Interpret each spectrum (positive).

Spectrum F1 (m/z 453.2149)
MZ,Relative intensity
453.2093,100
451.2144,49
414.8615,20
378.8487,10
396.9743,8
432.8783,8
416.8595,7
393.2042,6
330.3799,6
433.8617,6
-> Not annotated. Retention time: 2.6 min.

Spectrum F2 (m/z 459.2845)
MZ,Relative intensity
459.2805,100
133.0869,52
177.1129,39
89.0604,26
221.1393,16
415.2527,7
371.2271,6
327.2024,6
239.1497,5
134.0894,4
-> Putatively decaethylene glycol (C20H42O11, [M+H]+): OCCOCCOCCOCCOCCOCCOCCOCCOCCOCCO. Retention time: 2.7 min.
Peak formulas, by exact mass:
89.0604 C4H9O2+ from *CCOCCO
133.0869 C6H13O3+ from *CCOCCOCCO
177.1129 C8H17O4+ from *CCOCCOCCOCCO
221.1393 C10H21O5+ from *CCOCCOCCOCCOCCO
239.1497 C10H23O6+ from *OCCOCCOCCOCCOCCO
327.2024 C14H31O8+ from *OCCOCCOCCOCCOCCOCCOCCO
371.2271 C16H35O9+ from *OCCOCCOCCOCCOCCOCCOCCOCCO
415.2527 C18H39O10+ loss of C2H4O
459.2805 C20H43O11+ precursor

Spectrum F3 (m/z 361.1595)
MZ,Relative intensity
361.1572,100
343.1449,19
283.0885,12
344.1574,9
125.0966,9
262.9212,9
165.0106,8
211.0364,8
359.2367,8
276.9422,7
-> [M+H]+ of C19H21FN2O4: nadifloxacin, CC1CCc2c(N3CCC(O)CC3)c(F)cc3c(=O)c(C(=O)O)cn1c23. Likely class: Quinolines and derivatives. Confidence 1.00. Retention time: 4.0 min.
Ranked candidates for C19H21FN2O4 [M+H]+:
nadifloxacin, CC1CCc2c(N3CCC(O)CC3)c(F)cc3c(=O)c(C(=O)O)cn1c23: 1.00
other: 0.00
Peak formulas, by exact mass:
125.0966 C8H13O+
283.0885 C16H12FN2O2+ loss of C3H10O2
343.1449 C19H20FN2O3+ loss of H2O
361.1572 C19H22FN2O4+ precursor

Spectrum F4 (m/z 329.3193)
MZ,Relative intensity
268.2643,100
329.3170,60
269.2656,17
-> C19H41N2O2+; most likely C19H40N2O2 as [M+H]+. No structure assigned. Confidence 0.96. Retention time: 5.3 min.
Ranked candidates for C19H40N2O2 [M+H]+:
N,N-dimethyl-3-(tetradecanoylamino)propan-1-amine oxide, CCCCCCCCCCCCCC(=O)NCCC[N+](C)(C)[O-]: 0.46
other: 0.54
Peak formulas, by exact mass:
268.2643 C17H34NO+ loss of C2H7NO
329.3170 C19H41N2O2+ precursor

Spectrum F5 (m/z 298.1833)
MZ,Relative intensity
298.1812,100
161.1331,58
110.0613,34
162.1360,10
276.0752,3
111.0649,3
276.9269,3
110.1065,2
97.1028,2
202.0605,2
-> [M+H]+ of C19H23NO2: ibuprofen piconol, CC(C)Cc1ccc(C(C)C(=O)OCc2ccccn2)cc1. Confidence 0.91. Retention time: 6.0 min.
Ranked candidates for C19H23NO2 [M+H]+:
ibuprofen piconol, CC(C)Cc1ccc(C(C)C(=O)OCc2ccccn2)cc1: 0.91
other: 0.09
Peak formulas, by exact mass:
110.0613 C6H8NO+ from *OCc1ccccn1
161.1331 C12H17+ from *C(C)c1ccc(CC(C)C)cc1
298.1812 C19H24NO2+ precursor

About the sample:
Source: Homo sapiens
Acquired on: maXis
Clinical group: healthy
Extract: ethanol-water 1:1
Material: facial skin swab
Method: C18 reverse phase, ESI positive, maXis
Title: Shiseido skin samples
MassIVE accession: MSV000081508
